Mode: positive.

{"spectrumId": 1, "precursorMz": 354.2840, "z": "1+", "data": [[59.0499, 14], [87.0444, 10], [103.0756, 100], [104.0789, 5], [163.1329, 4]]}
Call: Ion C17H40NO6+, likely [M+NH4]+ of C17H36O6; structure open. Eluted at 4.9 min.
Ranked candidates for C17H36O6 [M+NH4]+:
- CCCCOCCOCCOCOCCOCCOCCCC 0.42
- other 0.58
Fragment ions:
- 59.0499 C3H7O+
- 87.0444 C4H7O2+
- 103.0756 C5H11O2+
- 163.1329 C8H19O3+

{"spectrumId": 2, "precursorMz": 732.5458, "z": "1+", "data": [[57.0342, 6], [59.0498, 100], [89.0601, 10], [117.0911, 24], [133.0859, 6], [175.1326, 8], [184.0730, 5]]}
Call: C36H74O13, seen as [M+NH4]+; assigned to PPG (12), CC(O)COC(C)COC(C)COC(C)COC(C)COC(C)COC(C)COC(C)COC(C)COC(C)COC(C)COC(C)CO. Likely class: Organooxygen compounds. Eluted at 4.9 min.
Ranked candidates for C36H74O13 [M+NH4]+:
- PPG (12), CC(O)COC(C)COC(C)COC(C)COC(C)COC(C)COC(C)COC(C)COC(C)COC(C)COC(C)COC(C)CO 0.92
- other 0.08
Fragment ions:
- 57.0342 C3H5O+
- 59.0498 C3H7O+
- 89.0601 C4H9O2+ from *COC(C)CO
- 117.0911 C6H13O2+
- 133.0859 C6H13O3+
- 175.1326 C9H19O3+

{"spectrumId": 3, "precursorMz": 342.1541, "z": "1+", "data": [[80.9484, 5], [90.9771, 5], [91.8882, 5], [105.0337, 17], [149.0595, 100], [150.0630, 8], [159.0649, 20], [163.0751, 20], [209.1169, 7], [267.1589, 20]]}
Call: Ion C16H24NO7+, likely [M+NH4]+ of C16H20O7; structure open. Likely class: Benzene and substituted derivatives. Eluted at 3.9 min.
Fragment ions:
- 105.0337 C7H5O+
- 149.0595 C9H9O2+
- 159.0649 C7H11O4+
- 163.0751 C10H11O2+
- 209.1169 C12H17O3+
- 267.1589 C15H23O4+

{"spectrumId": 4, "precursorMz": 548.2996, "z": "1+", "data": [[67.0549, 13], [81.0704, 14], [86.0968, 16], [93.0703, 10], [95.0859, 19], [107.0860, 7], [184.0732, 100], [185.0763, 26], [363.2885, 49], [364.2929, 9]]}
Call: [M+H]+ of LPS 20:3, C26H46NO9P. Eluted at 5.2 min.
Fragment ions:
- 67.0549 C5H7+
- 81.0704 C6H9+
- 86.0968 C5H12N+
- 93.0703 C7H9+
- 95.0859 C7H11+
- 107.0860 C8H11+
- 184.0732 C5H15NO4P+
- 363.2885 C23H39O3+

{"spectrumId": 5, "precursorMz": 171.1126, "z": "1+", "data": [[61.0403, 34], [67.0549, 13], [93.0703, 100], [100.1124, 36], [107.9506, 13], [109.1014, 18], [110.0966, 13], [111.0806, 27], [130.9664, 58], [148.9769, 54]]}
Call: Ion C8H15N2O2+, likely [M+H]+ of C8H14N2O2; structure open. Eluted at 2.0 min.
Fragment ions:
- 67.0549 C5H7+
- 93.0703 C7H9+
- 100.1124 C6H14N+
- 110.0966 C7H12N+
- 111.0806 C7H11O+

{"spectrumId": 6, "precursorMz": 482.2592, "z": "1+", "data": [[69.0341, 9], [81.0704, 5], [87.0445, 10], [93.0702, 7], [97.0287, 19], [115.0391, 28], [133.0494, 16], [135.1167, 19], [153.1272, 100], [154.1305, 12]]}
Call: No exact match. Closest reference: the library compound, CC(O)C=CC1C(C)CC(OC2OC(COC3OCC(O)(CO)C3O)C(O)C(O)C2O)CC1(C)C ([M+NH4]+ 524.3065), shifted by -42.0470 (-C3H6). Ion C21H40NO11+, neutral C21H36O11. The scaffold is a hypothesis. Eluted at 2.8 min.
Fragment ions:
- 69.0341 C4H5O+
- 81.0704 C6H9+
- 87.0445 C4H7O2+
- 93.0702 C7H9+
- 97.0287 C5H5O2+
- 115.0391 C5H7O3+
- 133.0494 C5H9O4+
- 135.1167 C10H15+
- 153.1272 C10H17O+

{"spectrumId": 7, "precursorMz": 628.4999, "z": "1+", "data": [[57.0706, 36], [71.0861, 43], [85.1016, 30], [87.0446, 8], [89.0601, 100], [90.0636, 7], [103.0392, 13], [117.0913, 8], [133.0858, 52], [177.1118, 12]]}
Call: Level 3: related to the [M+NH4]+ ion of Polidocanol, CCCCCCCCCCCCOCCOCCOCCOCCOCCOCCOCCOCCOCCO, with +C2H4 (+28.0313 Da). Formula C32H66O10, [M+NH4]+. Most simply C2H4 more (chain two carbons longer, or two methyls), position undetermined. The link is tentative. Eluted at 6.1 min.
Fragment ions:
- 57.0706 C4H9+
- 71.0861 C5H11+
- 85.1016 C6H13+
- 87.0446 C4H7O2+
- 89.0601 C4H9O2+
- 117.0913 C6H13O2+
- 133.0858 C6H13O3+
- 177.1118 C8H17O4+

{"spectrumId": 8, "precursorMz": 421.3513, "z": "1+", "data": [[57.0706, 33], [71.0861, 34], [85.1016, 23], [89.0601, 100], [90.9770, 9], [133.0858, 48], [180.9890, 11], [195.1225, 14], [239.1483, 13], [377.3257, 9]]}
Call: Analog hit: Laureth-5 | CCCCCCCCCCCCOCCOCCOCCOCCOCCO | [M+H]+ | delta +14.0157 | +CH2. So [M+H]+ of C23H48O6. The scaffold is a hypothesis. Eluted at 6.2 min.
Fragment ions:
- 57.0706 C4H9+
- 71.0861 C5H11+
- 85.1016 C6H13+
- 195.1225 C8H19O5+
- 239.1483 C10H23O6+

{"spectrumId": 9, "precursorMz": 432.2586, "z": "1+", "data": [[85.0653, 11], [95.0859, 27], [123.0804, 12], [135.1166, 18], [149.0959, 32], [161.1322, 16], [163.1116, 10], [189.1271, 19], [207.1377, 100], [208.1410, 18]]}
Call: Ion C21H38NO8+, likely [M+NH4]+ of C21H34O8; structure open. Eluted at 2.4 min.
Fragment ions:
- 85.0653 C5H9O+
- 95.0859 C7H11+
- 123.0804 C8H11O+
- 135.1166 C10H15+
- 149.0959 C10H13O+
- 161.1322 C12H17+
- 163.1116 C11H15O+
- 189.1271 C13H17O+
- 207.1377 C13H19O2+

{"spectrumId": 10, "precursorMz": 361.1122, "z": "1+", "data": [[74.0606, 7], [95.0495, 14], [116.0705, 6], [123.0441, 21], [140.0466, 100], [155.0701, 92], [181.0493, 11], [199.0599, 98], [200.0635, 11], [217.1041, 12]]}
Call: Ion C15H21O10+, likely [M+H]+ of C15H20O10; structure open. Likely class: Tannins. Eluted at 1.0 min.
Ranked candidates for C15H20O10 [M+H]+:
- Benzoic acid + 1O, 2MeO, O-Hex, COc1cc(C(=O)OC2OC(CO)C(O)C(O)C2O)cc(OC)c1O 0.29
- Glucosyringic acid, COc1cc(C(=O)O)cc(OC)c1OC1OC(CO)C(O)C(O)C1O 0.13
- other 0.58
Fragment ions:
- 95.0495 C6H7O+
- 123.0441 C7H7O2+
- 140.0466 C7H8O3+•
- 155.0701 C8H11O3+
- 181.0493 C9H9O4+
- 199.0599 C9H11O5+

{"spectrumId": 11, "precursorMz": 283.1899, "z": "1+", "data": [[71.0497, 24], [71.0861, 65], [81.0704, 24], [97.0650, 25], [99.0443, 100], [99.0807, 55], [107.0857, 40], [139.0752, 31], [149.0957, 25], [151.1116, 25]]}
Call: The ion is C16H27O4+. Eluted at 3.0 min.
Fragment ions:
- 71.0497 C4H7O+
- 71.0861 C5H11+
- 81.0704 C6H9+
- 97.0650 C6H9O+
- 99.0443 C5H7O2+
- 99.0807 C6H11O+
- 107.0857 C8H11+
- 139.0752 C8H11O2+
- 149.0957 C10H13O+
- 151.1116 C10H15O+

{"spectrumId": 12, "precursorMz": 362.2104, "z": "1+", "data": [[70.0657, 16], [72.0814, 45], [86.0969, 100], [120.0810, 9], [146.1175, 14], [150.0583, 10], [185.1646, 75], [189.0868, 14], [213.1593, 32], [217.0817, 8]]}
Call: Ion C16H32N3O4S+, likely [M+H]+ of C16H31N3O4S; structure open. Likely class: Polypeptides. Eluted at 2.3 min.
Ranked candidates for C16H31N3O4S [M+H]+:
- Ile-Val-Met, CCC(C)C(N)C(=O)NC(C(=O)NC(CCSC)C(=O)O)C(C)C 0.19
- Leu-Val-Met, CSCCC(NC(=O)C(NC(=O)C(N)CC(C)C)C(C)C)C(=O)O 0.05
- Val-Ile-Met, CCC(C)C(NC(=O)C(N)C(C)C)C(=O)NC(CCSC)C(=O)O 0.04
- other 0.72
Fragment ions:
- 70.0657 C4H8N+
- 72.0814 C4H10N+
- 86.0969 C5H12N+
- 120.0810 C8H10N+
- 146.1175 C7H16NO2+
- 150.0583 C5H12NO2S+
- 185.1646 C10H21N2O+
- 189.0868 C7H13N2O4+
- 213.1593 C11H21N2O2+

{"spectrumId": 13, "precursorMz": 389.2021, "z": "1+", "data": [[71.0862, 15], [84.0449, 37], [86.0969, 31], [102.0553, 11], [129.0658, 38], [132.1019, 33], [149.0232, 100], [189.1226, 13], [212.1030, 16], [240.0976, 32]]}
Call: Ion C16H29N4O7+, likely [M+H]+ of C16H28N4O7; structure open. Eluted at 1.0 min.
Ranked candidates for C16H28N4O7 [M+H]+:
- Glu-Gln-Leu, CC(C)CC(NC(=O)C(CCC(N)=O)NC(=O)C(N)CCC(=O)O)C(=O)O 0.17
- Gln-Glu-Leu, CC(C)CC(NC(=O)C(CCC(=O)O)NC(=O)C(N)CCC(N)=O)C(=O)O 0.06
- Glu-Gln-Ile, CCC(C)C(NC(=O)C(CCC(N)=O)NC(=O)C(N)CCC(=O)O)C(=O)O 0.04
- other 0.73
Fragment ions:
- 71.0862 C5H11+
- 84.0449 C4H6NO+
- 86.0969 C5H12N+
- 102.0553 C4H8NO2+
- 129.0658 C5H9N2O2+
- 132.1019 C6H14NO2+
- 149.0232 C8H5O3+
- 189.1226 C8H17N2O3+
- 212.1030 C9H14N3O3+
- 240.0976 C10H14N3O4+

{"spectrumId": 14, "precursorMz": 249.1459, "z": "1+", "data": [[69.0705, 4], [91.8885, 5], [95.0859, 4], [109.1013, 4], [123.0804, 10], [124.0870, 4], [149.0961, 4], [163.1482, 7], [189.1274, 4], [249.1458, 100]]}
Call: Ion C13H22NaO3+, likely [M+Na]+ of C13H22O3; structure open. This ion alone may not settle the call. Eluted at 3.3 min.
Fragment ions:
- 69.0705 C5H9+
- 95.0859 C7H11+
- 109.1013 C8H13+
- 123.0804 C8H11O+
- 149.0961 C10H13O+
- 163.1482 C12H19+
- 189.1274 C13H17O+
- 249.1458 precursor

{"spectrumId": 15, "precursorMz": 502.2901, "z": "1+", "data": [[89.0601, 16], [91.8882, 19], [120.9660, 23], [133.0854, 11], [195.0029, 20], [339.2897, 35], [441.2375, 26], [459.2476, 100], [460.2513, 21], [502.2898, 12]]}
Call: Ion C23H46NNaO7P+, likely [M+Na]+ of C23H46NO7P; structure open. Eluted at 5.4 min.
Fragment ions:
- 89.0601 C4H9O2+
- 133.0854 C6H13O3+
- 195.0029 C3H9NaO6P+
- 339.2897 C21H39O3+
- 441.2375 C21H39NaO6P+
- 459.2476 C21H41NaO7P+
- 502.2898 precursor

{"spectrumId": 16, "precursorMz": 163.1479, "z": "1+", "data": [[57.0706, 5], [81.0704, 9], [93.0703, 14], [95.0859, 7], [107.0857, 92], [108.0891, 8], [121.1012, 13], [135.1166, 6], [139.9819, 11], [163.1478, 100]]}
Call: The ion is C12H19+. Eluted at 3.0 min.
Fragment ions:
- 57.0706 C4H9+
- 81.0704 C6H9+
- 93.0703 C7H9+
- 95.0859 C7H11+
- 107.0857 C8H11+
- 121.1012 C9H13+
- 135.1166 C10H15+
- 163.1478 precursor

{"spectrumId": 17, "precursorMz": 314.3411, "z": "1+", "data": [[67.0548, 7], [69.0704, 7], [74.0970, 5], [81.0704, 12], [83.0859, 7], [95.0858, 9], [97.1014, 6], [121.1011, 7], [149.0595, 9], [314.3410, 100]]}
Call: The ion is C20H44NO+. Eluted at 4.4 min.
Fragment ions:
- 67.0548 C5H7+
- 69.0704 C5H9+
- 74.0970 C4H12N+
- 81.0704 C6H9+
- 83.0859 C6H11+
- 95.0858 C7H11+
- 97.1014 C7H13+
- 314.3410 precursor

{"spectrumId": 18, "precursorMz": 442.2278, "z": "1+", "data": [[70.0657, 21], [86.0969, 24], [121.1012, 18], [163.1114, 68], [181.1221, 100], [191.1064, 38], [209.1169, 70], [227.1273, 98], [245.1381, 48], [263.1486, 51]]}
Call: The ion is C18H36NO11+. Eluted at 2.5 min.
Fragment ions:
- 121.1012 C9H13+
- 163.1114 C11H15O+
- 181.1221 C11H17O2+
- 191.1064 C12H15O2+
- 209.1169 C12H17O3+
- 227.1273 C12H19O4+
- 245.1381 C12H21O5+
- 263.1486 C12H23O6+

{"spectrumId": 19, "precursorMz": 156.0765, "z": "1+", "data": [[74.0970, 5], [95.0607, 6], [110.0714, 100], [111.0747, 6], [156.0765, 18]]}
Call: The ion is C6H10N3O2+. Likely class: Carboxylic acids and derivatives. Eluted at 0.2 min.
Fragment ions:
- 95.0607 C5H7N2+
- 110.0714 C5H8N3+
- 156.0765 precursor

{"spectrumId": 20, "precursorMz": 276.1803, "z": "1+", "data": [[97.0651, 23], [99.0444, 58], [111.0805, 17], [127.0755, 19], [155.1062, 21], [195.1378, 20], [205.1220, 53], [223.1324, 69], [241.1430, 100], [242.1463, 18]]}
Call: The ion is C13H26NO5+. Eluted at 2.4 min.
Fragment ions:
- 97.0651 C6H9O+
- 99.0444 C5H7O2+
- 111.0805 C7H11O+
- 127.0755 C7H11O2+
- 155.1062 C9H15O2+
- 195.1378 C12H19O2+
- 205.1220 C13H17O2+
- 223.1324 C13H19O3+
- 241.1430 C13H21O4+

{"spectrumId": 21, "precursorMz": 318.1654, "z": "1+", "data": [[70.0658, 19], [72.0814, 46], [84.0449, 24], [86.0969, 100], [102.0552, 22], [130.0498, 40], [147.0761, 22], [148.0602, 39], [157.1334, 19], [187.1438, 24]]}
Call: Ion C13H24N3O6+, likely [M+H]+ of C13H23N3O6; structure open. Eluted at 0.4 min.
Ranked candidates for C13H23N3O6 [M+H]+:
- Val-Ala-Glu, CC(NC(=O)C(N)C(C)C)C(=O)NC(CCC(=O)O)C(=O)O 0.21
- other 0.79
Fragment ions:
- 70.0658 C4H8N+
- 72.0814 C4H10N+
- 84.0449 C4H6NO+
- 86.0969 C5H12N+
- 102.0552 C4H8NO2+
- 130.0498 C5H8NO3+
- 147.0761 C5H11N2O3+
- 148.0602 C5H10NO4+
- 157.1334 C8H17N2O+
- 187.1438 C9H19N2O2+

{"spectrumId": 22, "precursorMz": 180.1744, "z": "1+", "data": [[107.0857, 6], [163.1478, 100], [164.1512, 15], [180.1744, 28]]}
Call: The ion is C12H22N+. Likely class: Organonitrogen compounds. Eluted at 3.0 min.
Fragment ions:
- 107.0857 C8H11+
- 163.1478 C12H19+
- 180.1744 precursor

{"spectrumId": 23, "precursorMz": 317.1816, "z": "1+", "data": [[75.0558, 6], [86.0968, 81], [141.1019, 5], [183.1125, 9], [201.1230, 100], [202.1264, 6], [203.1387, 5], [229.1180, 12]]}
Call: Ion C13H25N4O5+, likely [M+H]+ of C13H24N4O5; structure open. Eluted at 0.7 min.
Fragment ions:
- 75.0558 C2H7N2O+
- 86.0968 C5H12N+
- 141.1019 C7H13N2O+
- 183.1125 C9H15N2O2+
- 201.1230 C9H17N2O3+
- 203.1387 C9H19N2O3+
- 229.1180 C10H17N2O4+

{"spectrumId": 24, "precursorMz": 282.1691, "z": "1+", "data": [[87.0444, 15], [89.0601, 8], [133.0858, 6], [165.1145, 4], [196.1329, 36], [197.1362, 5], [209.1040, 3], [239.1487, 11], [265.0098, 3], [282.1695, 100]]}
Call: The ion is C15H24NO4+. Eluted at 1.0 min.
Fragment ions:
- 87.0444 C4H7O2+
- 165.1145 C10H15NO+•
- 196.1329 C11H18NO2+
- 282.1695 precursor

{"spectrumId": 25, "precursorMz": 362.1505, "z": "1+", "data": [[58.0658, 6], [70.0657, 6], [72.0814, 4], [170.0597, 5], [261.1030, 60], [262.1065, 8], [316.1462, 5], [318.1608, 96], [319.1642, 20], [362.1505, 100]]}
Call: C18H20FN3O4, [M+H]+: Levofloxacin or an isomer (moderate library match). CC1COc2c(N3CCN(C)CC3)c(F)cc3c(=O)c(C(=O)O)cn1c23. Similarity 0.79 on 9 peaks. Eluted at 2.5 min.
Fragment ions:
- 58.0658 C3H8N+
- 70.0657 C4H8N+
- 72.0814 C4H10N+
- 316.1462 C17H19FN3O2+
- 318.1608 C17H21FN3O2+
- 362.1505 precursor

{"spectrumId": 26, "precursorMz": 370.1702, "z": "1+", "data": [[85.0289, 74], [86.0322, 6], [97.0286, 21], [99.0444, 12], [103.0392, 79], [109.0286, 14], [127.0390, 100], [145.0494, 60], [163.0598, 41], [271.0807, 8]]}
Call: Ion C14H28NO10+, likely [M+NH4]+ of C14H24O10; structure open. Likely class: Saccharolipids. Eluted at 1.2 min.
Ranked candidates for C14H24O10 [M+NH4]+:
- CCOC1OC(COC(=O)CC(C)(O)CC(=O)O)C(O)C(O)C1O 0.23
- CCOC1OC(CO)C(OC(=O)CC(C)(O)CC(=O)O)C(O)C1O 0.07
- other 0.70
Fragment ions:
- 85.0289 C4H5O2+
- 97.0286 C5H5O2+
- 99.0444 C5H7O2+
- 103.0392 C4H7O3+
- 109.0286 C6H5O2+
- 127.0390 C6H7O3+
- 145.0494 C6H9O4+
- 163.0598 C6H11O5+
- 271.0807 C12H15O7+

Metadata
Organism: Homo sapiens
MS platform: Q Exactive
Study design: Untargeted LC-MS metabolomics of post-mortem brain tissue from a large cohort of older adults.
Material: brain tissue
Project: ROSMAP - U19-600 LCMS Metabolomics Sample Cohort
